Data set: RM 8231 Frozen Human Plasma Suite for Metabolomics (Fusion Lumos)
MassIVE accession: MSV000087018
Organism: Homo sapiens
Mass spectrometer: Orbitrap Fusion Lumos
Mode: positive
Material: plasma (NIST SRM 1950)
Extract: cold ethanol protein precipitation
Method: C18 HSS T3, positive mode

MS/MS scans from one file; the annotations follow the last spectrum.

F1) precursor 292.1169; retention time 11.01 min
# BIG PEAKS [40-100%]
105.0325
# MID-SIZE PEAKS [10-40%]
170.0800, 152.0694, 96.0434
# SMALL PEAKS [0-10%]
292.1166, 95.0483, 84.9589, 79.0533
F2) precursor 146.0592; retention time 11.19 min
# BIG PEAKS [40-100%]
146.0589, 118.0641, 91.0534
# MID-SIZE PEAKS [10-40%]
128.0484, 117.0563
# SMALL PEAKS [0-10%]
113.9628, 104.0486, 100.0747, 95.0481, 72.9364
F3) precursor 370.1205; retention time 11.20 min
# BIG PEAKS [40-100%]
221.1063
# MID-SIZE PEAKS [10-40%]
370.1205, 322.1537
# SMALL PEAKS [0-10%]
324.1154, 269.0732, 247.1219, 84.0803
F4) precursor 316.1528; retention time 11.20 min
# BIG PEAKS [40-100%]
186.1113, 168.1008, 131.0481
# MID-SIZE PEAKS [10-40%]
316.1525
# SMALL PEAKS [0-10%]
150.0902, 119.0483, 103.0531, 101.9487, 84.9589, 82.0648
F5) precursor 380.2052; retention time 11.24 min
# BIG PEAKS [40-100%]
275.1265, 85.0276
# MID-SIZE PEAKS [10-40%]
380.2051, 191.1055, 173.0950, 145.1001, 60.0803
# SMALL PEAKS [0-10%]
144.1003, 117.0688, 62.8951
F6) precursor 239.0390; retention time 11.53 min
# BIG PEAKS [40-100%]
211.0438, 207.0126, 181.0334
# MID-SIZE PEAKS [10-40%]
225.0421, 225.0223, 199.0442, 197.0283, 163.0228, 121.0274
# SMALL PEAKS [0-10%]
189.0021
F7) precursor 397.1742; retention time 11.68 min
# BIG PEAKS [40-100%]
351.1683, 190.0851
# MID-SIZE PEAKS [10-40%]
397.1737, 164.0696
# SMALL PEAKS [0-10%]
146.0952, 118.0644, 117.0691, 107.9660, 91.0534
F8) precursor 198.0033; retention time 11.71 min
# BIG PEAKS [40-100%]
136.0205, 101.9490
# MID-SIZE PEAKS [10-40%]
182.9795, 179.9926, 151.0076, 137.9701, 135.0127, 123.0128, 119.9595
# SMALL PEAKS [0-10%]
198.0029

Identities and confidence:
F1 (292.1169): The ion is C15H18NO5+.
Peak assignments: 292.1166 precursor; 170.0800 C8H12NO3+; 152.0694 C8H10NO2+; 105.0325 C7H5O+; 96.0434 C5H6NO+; 95.0483 C6H7O+
F2 (146.0592): The ion is C9H8NO+.
Peak assignments: 146.0589 precursor; 128.0484 C9H6N+ (loss of H2O); 118.0641 C8H8N+ (loss of CO); 117.0563 C8H7N+•; 104.0486 C7H6N+ (loss of C2H2O); 91.0534 C7H7+ (loss of C2HNO)
F3 (370.1205): Likely formula C19H19N3O3S ([M+H]+, ion C19H20N3O3S+). Likely class: Benzothiazepines.
Possible structures for C19H19N3O3S [M+H]+ (probability): O=C(O)CN1CCN(C2=Nc3ccccc3S(=O)c3ccccc32)CC1 (in silico) (0.22); none of these (0.78)
Peak assignments: 370.1205 precursor; 322.1537 C19H20N3O2+ (loss of OS); 269.0732 C15H13N2OS+; 247.1219 C17H15N2+; 221.1063 C15H13N2+; 84.0803 C5H10N+
F4 (316.1528): Likely formula C18H21NO4 ([M+H]+, ion C18H22NO4+). Likely class: Cinnamic acids and derivatives.
Possible structures for C18H21NO4 [M+H]+ (probability): CN1C2CCC1C(C(=O)O)C(OC(=O)C=Cc1ccccc1)C2 (0.44); COC(=O)C1C2CCC(CC1OC(=O)C=Cc1ccccc1)N2 (in silico) (0.03); none of these (0.53)
Peak assignments: 316.1525 precursor; 186.1113 C9H16NO3+; 168.1008 C9H14NO2+; 150.0902 C9H12NO+; 131.0481 C9H7O+; 119.0483 C8H7O+; 103.0531 C8H7+; 82.0648 C5H8N+
F5 (380.2052): The ion is C20H30NO6+.
Peak assignments: 380.2051 precursor; 275.1265 C16H19O4+; 191.1055 C12H15O2+; 173.0950 C12H13O+; 145.1001 C11H13+; 85.0276 C4H5O2+; 60.0803 C3H10N+
F6 (239.0390): Formula C7H10O9 ([M+H]+), rings plus double bonds: 3. No structure assigned.
Peak assignments: 225.0223 C6H9O9+ (loss of CH2); 211.0438 C6H11O8+ (loss of CO); 207.0126 C6H7O8+ (loss of CH4O); 197.0283 C5H9O8+ (loss of C2H2O); 189.0021 C6H5O7+ (loss of CH6O2); 181.0334 C5H9O7+ (loss of C2H2O2); 163.0228 C5H7O6+ (loss of C2H4O3)
F7 (397.1742): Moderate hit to Benazeprilat, O=C(O)CN1C(=O)C(NC(CCc2ccccc2)C(=O)O)CCc2ccccc21; C22H24N2O5 as [M+H]+. The formula is firmer than the structure.
Peak assignments: 397.1737 precursor; 351.1683 C21H23N2O3+ (loss of CH2O2); 190.0851 C11H12NO2+; 164.0696 C9H10NO2+; 146.0952 C10H12N+; 118.0644 C8H8N+; 117.0691 C9H9+; 91.0534 C7H7+
F8 (198.0033): Likely formula C8H7NOS2 ([M+H]+, ion C8H8NOS2+).
Possible structures for C8H7NOS2 [M+H]+ (probability): 2-methylsulfinyl-1,3-benzothiazole, CS(=O)c1nc2ccccc2s1 (in silico) (0.21); none of these (0.79)
Peak assignments: 198.0029 precursor; 182.9795 C7H5NOS2+•; 179.9926 C8H6NS2+ (loss of H2O); 151.0076 C7H5NOS+•; 136.0205 C7H6NS+ (loss of CH2OS); 135.0127 C7H5NS+•; 123.0128 C6H5NS+•
